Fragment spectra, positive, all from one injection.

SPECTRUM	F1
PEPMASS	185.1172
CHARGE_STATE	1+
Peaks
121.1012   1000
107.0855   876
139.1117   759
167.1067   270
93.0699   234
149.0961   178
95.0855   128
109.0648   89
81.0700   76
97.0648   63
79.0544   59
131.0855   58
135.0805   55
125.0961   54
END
Ion formula C10H17O3+; adduct and structure open. (p = 1.00). It comes off at 372 s.
Peak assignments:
- m/z 79.0544 C6H7+ loss of C4H10O3
- m/z 81.0700 C6H9+ loss of C4H8O3
- m/z 93.0699 C7H9+ loss of C3H8O3
- m/z 95.0855 C7H11+ loss of C3H6O3
- m/z 97.0648 C6H9O+ loss of C4H8O2
- m/z 107.0855 C8H11+ loss of C2H6O3
- m/z 109.0648 C7H9O+ loss of C3H8O2
- m/z 121.1012 C9H13+ loss of CH2O2 + H2O
- m/z 125.0961 C8H13O+ loss of C2H4O2
- m/z 131.0855 C10H11+ loss of 3 H2O
- m/z 135.0805 C9H11O+ loss of CH6O2
- m/z 139.1117 C9H15O+ loss of CH2O2
- m/z 149.0961 C10H13O+ loss of 2 H2O
- m/z 167.1067 C10H15O2+ loss of H2O

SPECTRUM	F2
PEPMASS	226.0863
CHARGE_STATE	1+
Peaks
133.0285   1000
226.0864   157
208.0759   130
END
C14H12NO2+; most likely C14H11NO2 as [M+H]+. No structure assigned. (p = 0.97). It comes off at 380 s.
Peak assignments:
- m/z 133.0285 C8H5O2+ loss of C6H7N
- m/z 208.0759 C14H10NO+ loss of H2O
- m/z 226.0864 C14H12NO2+ precursor

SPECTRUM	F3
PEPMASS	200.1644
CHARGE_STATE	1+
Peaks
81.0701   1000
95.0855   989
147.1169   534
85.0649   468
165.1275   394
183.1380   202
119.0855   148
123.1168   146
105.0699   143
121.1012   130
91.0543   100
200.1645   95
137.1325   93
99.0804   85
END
Ion formula C11H22NO2+; adduct and structure open. (p = 0.96). It comes off at 380 s.
Peak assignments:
- m/z 81.0701 C6H9+ loss of C5H13NO2
- m/z 85.0649 C5H9O+ loss of C6H13NO
- m/z 91.0543 C7H7+ loss of C4H15NO2
- m/z 95.0855 C7H11+ loss of C4H11NO2
- m/z 99.0804 C6H11O+ loss of C5H11NO
- m/z 105.0699 C8H9+ loss of C3H13NO2
- m/z 119.0855 C9H11+ loss of C2H11NO2
- m/z 121.1012 C9H13+ loss of C2H9NO2
- m/z 123.1168 C9H15+ loss of C2H7NO2
- m/z 137.1325 C10H17+ loss of CH5NO2
- m/z 147.1169 C11H15+ loss of 2 H2O + NH3
- m/z 165.1275 C11H17O+ loss of H2O + NH3
- m/z 183.1380 C11H19O2+ loss of NH3
- m/z 200.1645 C11H22NO2+ precursor

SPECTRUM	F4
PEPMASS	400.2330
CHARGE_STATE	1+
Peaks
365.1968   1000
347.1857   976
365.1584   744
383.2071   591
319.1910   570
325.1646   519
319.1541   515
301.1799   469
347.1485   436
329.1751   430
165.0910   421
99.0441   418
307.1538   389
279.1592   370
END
C20H34NO7+; most likely C20H30O7 as [M+NH4]+. No structure assigned. (p = 0.92). It comes off at 382 s.
Peak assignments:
- m/z 99.0441 C5H7O2+
- m/z 165.0910 C10H13O2+
- m/z 279.1592 C16H23O4+ loss of C4H11NO3
- m/z 301.1799 C19H25O3+ loss of CH9NO4
- m/z 307.1538 C17H23O5+ loss of C3H11NO2
- m/z 319.1541 C18H23O5+ loss of C2H11NO2
- m/z 319.1910 C19H27O4+ loss of CH7NO3
- m/z 325.1646 C17H25O6+ loss of C3H9NO
- m/z 329.1751 C20H25O4+ loss of H9NO3
- m/z 347.1857 C20H27O5+ loss of 2 H2O + NH3
- m/z 365.1968 C20H29O6+ loss of H2O + NH3
- m/z 383.2071 C20H31O7+ loss of NH3

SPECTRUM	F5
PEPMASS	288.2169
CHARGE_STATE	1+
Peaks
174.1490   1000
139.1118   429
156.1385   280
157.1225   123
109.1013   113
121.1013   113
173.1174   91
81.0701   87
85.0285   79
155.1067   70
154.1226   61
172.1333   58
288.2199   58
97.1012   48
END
Ion formula C15H30NO4+; adduct and structure open. (p = 0.99). It comes off at 382 s.
Peak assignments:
- m/z 81.0701 C6H9+
- m/z 85.0285 C4H5O2+
- m/z 97.1012 C7H13+ loss of C8H17NO4
- m/z 109.1013 C8H13+ loss of C7H17NO4
- m/z 121.1013 C9H13+ loss of C6H17NO4
- m/z 139.1118 C9H15O+ loss of C6H15NO3
- m/z 154.1226 C9H16NO+ loss of C6H14O3
- m/z 155.1067 C9H15O2+ loss of C6H15NO2
- m/z 156.1385 C9H18NO+ loss of C6H12O3
- m/z 157.1225 C9H17O2+ loss of C6H13NO2
- m/z 172.1333 C9H18NO2+ loss of C6H12O2
- m/z 173.1174 C9H17O3+ loss of C6H13NO
- m/z 174.1490 C9H20NO2+ loss of C6H10O2
- m/z 288.2199 C15H30NO4+ precursor

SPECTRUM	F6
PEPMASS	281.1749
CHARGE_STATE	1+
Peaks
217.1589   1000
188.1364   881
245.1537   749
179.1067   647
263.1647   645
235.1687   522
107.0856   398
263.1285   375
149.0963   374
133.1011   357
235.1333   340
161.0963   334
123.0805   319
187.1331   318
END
Ion formula C16H25O4+; adduct and structure open. (p = 1.00). It comes off at 384 s.
Peak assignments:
- m/z 107.0856 C8H11+ loss of C8H14O4
- m/z 123.0805 C8H11O+ loss of C8H14O3
- m/z 133.1011 C10H13+ loss of C6H12O4
- m/z 149.0963 C10H13O+ loss of C6H12O3
- m/z 161.0963 C11H13O+ loss of C5H12O3
- m/z 179.1067 C11H15O2+ loss of C5H10O2
- m/z 187.1331 C10H19O3+ loss of C6H6O
- m/z 217.1589 C15H21O+ loss of CH2O2 + H2O
- m/z 235.1333 C14H19O3+ loss of C2H6O
- m/z 235.1687 C15H23O2+ loss of CH2O2
- m/z 245.1537 C16H21O2+ loss of 2 H2O
- m/z 263.1647 C16H23O3+ loss of H2O

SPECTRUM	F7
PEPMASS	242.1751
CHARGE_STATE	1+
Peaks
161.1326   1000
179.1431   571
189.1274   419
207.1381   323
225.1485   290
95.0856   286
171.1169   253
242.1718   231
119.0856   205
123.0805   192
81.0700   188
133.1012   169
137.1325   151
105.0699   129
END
Ion formula C13H24NO3+; adduct and structure open. (p = 0.99). It comes off at 388 s.
Peak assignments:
- m/z 81.0700 C6H9+ loss of C7H15NO3
- m/z 95.0856 C7H11+ loss of C6H13NO3
- m/z 105.0699 C8H9+ loss of C5H15NO3
- m/z 119.0856 C9H11+ loss of C4H13NO3
- m/z 123.0805 C8H11O+ loss of C5H13NO2
- m/z 133.1012 C10H13+ loss of C3H11NO3
- m/z 137.1325 C10H17+ loss of C3H7NO3
- m/z 161.1326 C12H17+ loss of CH7NO3
- m/z 171.1169 C13H15+ loss of H9NO3
- m/z 179.1431 C12H19O+ loss of CH5NO2
- m/z 189.1274 C13H17O+ loss of 2 H2O + NH3
- m/z 207.1381 C13H19O2+ loss of H2O + NH3
- m/z 225.1485 C13H21O3+ loss of NH3

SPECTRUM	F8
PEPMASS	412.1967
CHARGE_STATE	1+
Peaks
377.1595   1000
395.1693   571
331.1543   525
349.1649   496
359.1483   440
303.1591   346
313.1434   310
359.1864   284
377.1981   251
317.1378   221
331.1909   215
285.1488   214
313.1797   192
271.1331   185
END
C20H30NO8+; most likely C20H26O8 as [M+NH4]+. No structure assigned. (p = 0.94). It comes off at 389 s.
Peak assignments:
- m/z 271.1331 C17H19O3+ loss of C3H11NO5
- m/z 285.1488 C18H21O3+ loss of C2H9NO5
- m/z 303.1591 C18H23O4+ loss of C2H7NO4
- m/z 313.1434 C19H21O4+ loss of CH9NO4
- m/z 317.1378 C18H21O5+ loss of C2H9NO3
- m/z 331.1543 C19H23O5+ loss of CH7NO3
- m/z 349.1649 C19H25O6+ loss of CH5NO2
- m/z 359.1483 C20H23O6+ loss of 2 H2O + NH3
- m/z 377.1595 C20H25O7+ loss of H2O + NH3
- m/z 395.1693 C20H27O8+ loss of NH3

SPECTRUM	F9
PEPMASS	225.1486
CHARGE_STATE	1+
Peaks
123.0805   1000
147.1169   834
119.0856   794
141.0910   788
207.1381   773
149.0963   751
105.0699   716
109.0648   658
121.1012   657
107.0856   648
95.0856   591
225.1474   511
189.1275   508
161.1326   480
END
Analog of 7-methylidene-10-oxo-4-propan-2-ylundec-5-enoic acid (C=C(C=CC(CCC(=O)O)C(C)C)CCC(C)=O); mass difference -28.0313, -C2H4. (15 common, 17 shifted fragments) Likely C13H20O3, observed as [M+H]+. The scaffold is a hypothesis. Co-elutes with F7, which gives this ion as a fragment: possibly formed in the source. It comes off at 390 s.
Peak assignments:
- m/z 95.0856 C7H11+ loss of C6H10O3
- m/z 105.0699 C8H9+ loss of C5H12O3
- m/z 107.0856 C8H11+ loss of C5H10O3
- m/z 109.0648 C7H9O+ loss of C6H12O2
- m/z 119.0856 C9H11+ loss of C4H10O3
- m/z 121.1012 C9H13+ loss of C4H8O3
- m/z 123.0805 C8H11O+ loss of C5H10O2
- m/z 141.0910 C8H13O2+ loss of C5H8O
- m/z 147.1169 C11H15+ loss of C2H6O3
- m/z 149.0963 C10H13O+ loss of C3H8O2
- m/z 161.1326 C12H17+ loss of CH2O2 + H2O
- m/z 189.1275 C13H17O+ loss of 2 H2O
- m/z 207.1381 C13H19O2+ loss of H2O
- m/z 225.1474 C13H21O3+ precursor

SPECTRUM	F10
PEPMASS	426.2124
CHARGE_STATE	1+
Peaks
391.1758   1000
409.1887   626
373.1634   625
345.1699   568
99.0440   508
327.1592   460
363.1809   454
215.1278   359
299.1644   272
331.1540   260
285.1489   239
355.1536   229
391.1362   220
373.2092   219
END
Ion formula C21H32NO8+; adduct and structure open. (p = 1.00). It comes off at 391 s.
Peak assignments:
- m/z 99.0440 C5H7O2+
- m/z 215.1278 C11H19O4+
- m/z 285.1489 C18H21O3+ loss of C3H11NO5
- m/z 299.1644 C19H23O3+ loss of C2H9NO5
- m/z 327.1592 C20H23O4+ loss of CH9NO4
- m/z 331.1540 C19H23O5+ loss of C2H9NO3
- m/z 345.1699 C20H25O5+ loss of CH7NO3
- m/z 355.1536 C21H23O5+ loss of H9NO3
- m/z 363.1809 C20H27O6+ loss of CH5NO2
- m/z 373.2092 C18H31NO7+•
- m/z 391.1758 C21H27O7+ loss of H2O + NH3

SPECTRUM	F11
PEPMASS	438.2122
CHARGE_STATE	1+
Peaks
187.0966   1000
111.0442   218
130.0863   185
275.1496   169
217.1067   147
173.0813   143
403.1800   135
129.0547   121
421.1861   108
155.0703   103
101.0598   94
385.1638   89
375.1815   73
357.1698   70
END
C22H32NO8+; most likely C22H28O8 as [M+NH4]+. No structure assigned. (p = 0.91). It comes off at 391 s.
Peak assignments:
- m/z 101.0598 C5H9O2+
- m/z 111.0442 C6H7O2+
- m/z 129.0547 C6H9O3+
- m/z 155.0703 C8H11O3+
- m/z 173.0813 C8H13O4+
- m/z 187.0966 C9H15O4+
- m/z 217.1067 C10H17O5+
- m/z 275.1496 C13H23O6+ loss of C9H9NO2
- m/z 357.1698 C21H25O5+ loss of CH7NO3
- m/z 375.1815 C21H27O6+ loss of CH5NO2
- m/z 385.1638 C22H25O6+ loss of 2 H2O + NH3
- m/z 421.1861 C22H29O8+ loss of NH3

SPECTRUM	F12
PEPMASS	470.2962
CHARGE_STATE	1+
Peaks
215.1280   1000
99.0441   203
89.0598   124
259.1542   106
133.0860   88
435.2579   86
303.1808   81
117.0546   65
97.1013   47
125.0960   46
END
C21H44NO10+; most likely C21H40O10 as [M+NH4]+. No structure assigned. (p = 0.95). It comes off at 393 s.
Peak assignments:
- m/z 89.0598 C4H9O2+
- m/z 97.1013 C7H13+
- m/z 99.0441 C5H7O2+
- m/z 117.0546 C5H9O3+
- m/z 125.0960 C8H13O+
- m/z 133.0860 C6H13O3+
- m/z 215.1280 C11H19O4+
- m/z 435.2579 C21H39O9+ loss of H2O + NH3

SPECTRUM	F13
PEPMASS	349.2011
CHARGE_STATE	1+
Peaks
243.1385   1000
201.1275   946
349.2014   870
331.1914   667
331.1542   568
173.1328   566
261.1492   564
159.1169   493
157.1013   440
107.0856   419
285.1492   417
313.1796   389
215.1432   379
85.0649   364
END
Ion formula C20H29O5+; adduct and structure open. (p = 1.00). It comes off at 394 s.
Peak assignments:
- m/z 85.0649 C5H9O+
- m/z 107.0856 C8H11+
- m/z 157.1013 C12H13+ loss of C8H16O5
- m/z 159.1169 C12H15+ loss of C8H14O5
- m/z 173.1328 C13H17+ loss of C7H12O5
- m/z 201.1275 C14H17O+ loss of C6H12O4
- m/z 215.1432 C15H19O+ loss of C5H10O4
- m/z 243.1385 C16H19O2+ loss of C4H10O3
- m/z 261.1492 C16H21O3+ loss of C4H8O2
- m/z 285.1492 C18H21O3+ loss of C2H8O2
- m/z 313.1796 C20H25O3+ loss of 2 H2O
- m/z 331.1914 C20H27O4+ loss of H2O
- m/z 349.2014 C20H29O5+ precursor

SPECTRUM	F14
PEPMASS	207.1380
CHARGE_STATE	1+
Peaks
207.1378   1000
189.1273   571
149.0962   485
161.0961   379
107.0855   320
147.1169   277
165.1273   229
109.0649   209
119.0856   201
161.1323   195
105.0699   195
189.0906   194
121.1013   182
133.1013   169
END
Ion formula C13H19O2+; adduct and structure open. (p = 1.00). It comes off at 395 s.
Peak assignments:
- m/z 105.0699 C8H9+ loss of C5H10O2
- m/z 107.0855 C8H11+ loss of C5H8O2
- m/z 109.0649 C7H9O+ loss of C6H10O
- m/z 119.0856 C9H11+ loss of C4H8O2
- m/z 121.1013 C9H13+ loss of C4H6O2
- m/z 133.1013 C10H13+ loss of C3H6O2
- m/z 147.1169 C11H15+ loss of C2H4O2
- m/z 149.0962 C10H13O+ loss of C3H6O
- m/z 161.0961 C11H13O+ loss of C2H6O
- m/z 161.1323 C12H17+ loss of CH2O2
- m/z 165.1273 C11H17O+ loss of C2H2O
- m/z 189.1273 C13H17O+ loss of H2O
- m/z 207.1378 C13H19O2+ precursor

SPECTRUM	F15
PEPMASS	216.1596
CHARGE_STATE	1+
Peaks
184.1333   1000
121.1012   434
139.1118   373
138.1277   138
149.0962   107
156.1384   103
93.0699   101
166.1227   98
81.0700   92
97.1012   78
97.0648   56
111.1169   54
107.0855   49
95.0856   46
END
C11H22NO3+; most likely C11H21NO3 as [M+H]+. No structure assigned. Likely class: Fatty Acyls. (p = 1.00). It comes off at 395 s.
Peak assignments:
- m/z 81.0700 C6H9+ loss of C5H13NO3
- m/z 93.0699 C7H9+ loss of C4H13NO3
- m/z 95.0856 C7H11+ loss of C4H11NO3
- m/z 97.0648 C6H9O+ loss of C5H13NO2
- m/z 97.1012 C7H13+ loss of C4H9NO3
- m/z 107.0855 C8H11+ loss of C3H11NO3
- m/z 111.1169 C8H15+ loss of C3H7NO3
- m/z 121.1012 C9H13+ loss of C2H9NO3
- m/z 138.1277 C9H16N+ loss of C2H6O3
- m/z 139.1118 C9H15O+ loss of C2H7NO2
- m/z 149.0962 C10H13O+ loss of CH9NO2
- m/z 156.1384 C9H18NO+ loss of C2H4O2
- m/z 166.1227 C10H16NO+ loss of CH6O2
- m/z 184.1333 C10H18NO2+ loss of CH4O

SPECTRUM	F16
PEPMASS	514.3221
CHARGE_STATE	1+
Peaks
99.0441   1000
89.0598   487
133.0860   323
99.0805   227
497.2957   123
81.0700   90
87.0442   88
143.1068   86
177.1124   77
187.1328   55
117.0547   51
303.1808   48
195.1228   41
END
C23H48NO11+; most likely C23H44O11 as [M+NH4]+. No structure assigned. (p = 0.96). It comes off at 396 s.
Peak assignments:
- m/z 81.0700 C6H9+
- m/z 87.0442 C4H7O2+
- m/z 89.0598 C4H9O2+
- m/z 99.0441 C5H7O2+
- m/z 99.0805 C6H11O+
- m/z 117.0547 C5H9O3+
- m/z 133.0860 C6H13O3+
- m/z 143.1068 C8H15O2+
- m/z 177.1124 C8H17O4+
- m/z 187.1328 C10H19O3+
- m/z 195.1228 C8H19O5+
- m/z 497.2957 C23H45O11+ loss of NH3

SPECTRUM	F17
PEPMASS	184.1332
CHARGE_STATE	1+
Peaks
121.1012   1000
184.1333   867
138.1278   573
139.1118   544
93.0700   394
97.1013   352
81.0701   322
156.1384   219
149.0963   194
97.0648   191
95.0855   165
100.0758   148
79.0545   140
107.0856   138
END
Level 3: related to the [M+H-H2O]+ ion of Sebacic acid, O=C(O)CCCCCCCCC(=O)O, with +HN -O (-0.9840 Da). (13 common, 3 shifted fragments) That gives C10H18NO2+. The formula is firmer than the structure. Co-elutes with F15, which gives this ion as a fragment: possibly formed in the source. It comes off at 397 s.
Peak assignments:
- m/z 79.0545 C6H7+ loss of C4H11NO2
- m/z 81.0701 C6H9+ loss of C4H9NO2
- m/z 93.0700 C7H9+ loss of C3H9NO2
- m/z 95.0855 C7H11+ loss of C3H7NO2
- m/z 97.0648 C6H9O+ loss of C4H9NO
- m/z 97.1013 C7H13+ loss of C3H5NO2
- m/z 107.0856 C8H11+ loss of C2H7NO2
- m/z 121.1012 C9H13+ loss of CH5NO2
- m/z 138.1278 C9H16N+ loss of CH2O2
- m/z 139.1118 C9H15O+ loss of CH3NO
- m/z 149.0963 C10H13O+ loss of H2O + NH3
- m/z 156.1384 C9H18NO+ loss of CO
- m/z 184.1333 C10H18NO2+ precursor

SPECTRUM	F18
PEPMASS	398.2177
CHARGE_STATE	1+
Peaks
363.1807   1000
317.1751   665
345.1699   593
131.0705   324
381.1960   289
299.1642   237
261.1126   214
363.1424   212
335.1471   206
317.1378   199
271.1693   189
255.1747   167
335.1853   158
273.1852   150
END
C20H32NO7+; most likely C20H28O7 as [M+NH4]+. No structure assigned. (p = 0.97). It comes off at 398 s.
Peak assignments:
- m/z 131.0705 C6H11O3+
- m/z 255.1747 C18H23O+ loss of C2H9NO6
- m/z 271.1693 C18H23O2+ loss of C2H9NO5
- m/z 273.1852 C18H25O2+ loss of C2H7NO5
- m/z 299.1642 C19H23O3+ loss of CH9NO4
- m/z 317.1378 C18H21O5+ loss of C2H11NO2
- m/z 317.1751 C19H25O4+ loss of CH7NO3
- m/z 335.1853 C19H27O5+ loss of CH5NO2
- m/z 345.1699 C20H25O5+ loss of 2 H2O + NH3
- m/z 363.1807 C20H27O6+ loss of H2O + NH3

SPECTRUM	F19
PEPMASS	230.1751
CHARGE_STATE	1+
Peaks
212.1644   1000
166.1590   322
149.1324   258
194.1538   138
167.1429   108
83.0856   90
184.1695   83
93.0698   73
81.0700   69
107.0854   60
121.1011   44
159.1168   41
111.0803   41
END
C12H24NO3+; most likely C12H23NO3 as [M+H]+. No structure assigned. Likely class: Fatty Acyls. (p = 0.98). It comes off at 399 s.
Possible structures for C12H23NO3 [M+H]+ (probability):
- 21% 12-amino-12-oxododecanoic acid, NC(=O)CCCCCCCCCCC(=O)O (in silico)
- 79% something else
Peak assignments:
- m/z 81.0700 C6H9+ loss of C6H15NO3
- m/z 83.0856 C6H11+ loss of C6H13NO3
- m/z 93.0698 C7H9+ loss of C5H15NO3
- m/z 107.0854 C8H11+ loss of C4H13NO3
- m/z 111.0803 C7H11O+ loss of C5H13NO2
- m/z 121.1011 C9H13+ loss of C3H11NO3
- m/z 149.1324 C11H17+ loss of CH7NO3
- m/z 159.1168 C12H15+ loss of H9NO3
- m/z 166.1590 C11H20N+ loss of CH2O2 + H2O
- m/z 167.1429 C11H19O+ loss of CH5NO2
- m/z 184.1695 C11H22NO+ loss of CH2O2
- m/z 194.1538 C12H20NO+ loss of 2 H2O
- m/z 212.1644 C12H22NO2+ loss of H2O

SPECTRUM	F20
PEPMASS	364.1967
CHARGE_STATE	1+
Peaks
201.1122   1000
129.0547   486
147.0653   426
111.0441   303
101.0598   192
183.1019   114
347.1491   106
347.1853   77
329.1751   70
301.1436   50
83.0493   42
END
C16H30NO8+; most likely C16H26O8 as [M+NH4]+. No structure assigned. Likely class: Carboxylic acids and derivatives. (p = 0.98). It comes off at 400 s.
Possible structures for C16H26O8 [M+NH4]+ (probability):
- 37% 6-[4-(5-carboxypentanoyloxy)butoxy]-6-oxohexanoic acid, O=C(O)CCCCC(=O)OCCCCOC(=O)CCCCC(=O)O
- 10% 6-[3-(5-carboxypentanoyloxy)butoxy]-6-oxohexanoic acid, CC(CCOC(=O)CCCCC(=O)O)OC(=O)CCCCC(=O)O
- 53% something else
Peak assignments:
- m/z 83.0493 C5H7O+
- m/z 101.0598 C5H9O2+
- m/z 111.0441 C6H7O2+
- m/z 129.0547 C6H9O3+
- m/z 147.0653 C6H11O4+
- m/z 183.1019 C10H15O3+ loss of C6H15NO5
- m/z 201.1122 C10H17O4+ loss of C6H13NO4

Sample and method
Source given for the study: environmental samples
Mass spectrometer: Q Exactive
Preparation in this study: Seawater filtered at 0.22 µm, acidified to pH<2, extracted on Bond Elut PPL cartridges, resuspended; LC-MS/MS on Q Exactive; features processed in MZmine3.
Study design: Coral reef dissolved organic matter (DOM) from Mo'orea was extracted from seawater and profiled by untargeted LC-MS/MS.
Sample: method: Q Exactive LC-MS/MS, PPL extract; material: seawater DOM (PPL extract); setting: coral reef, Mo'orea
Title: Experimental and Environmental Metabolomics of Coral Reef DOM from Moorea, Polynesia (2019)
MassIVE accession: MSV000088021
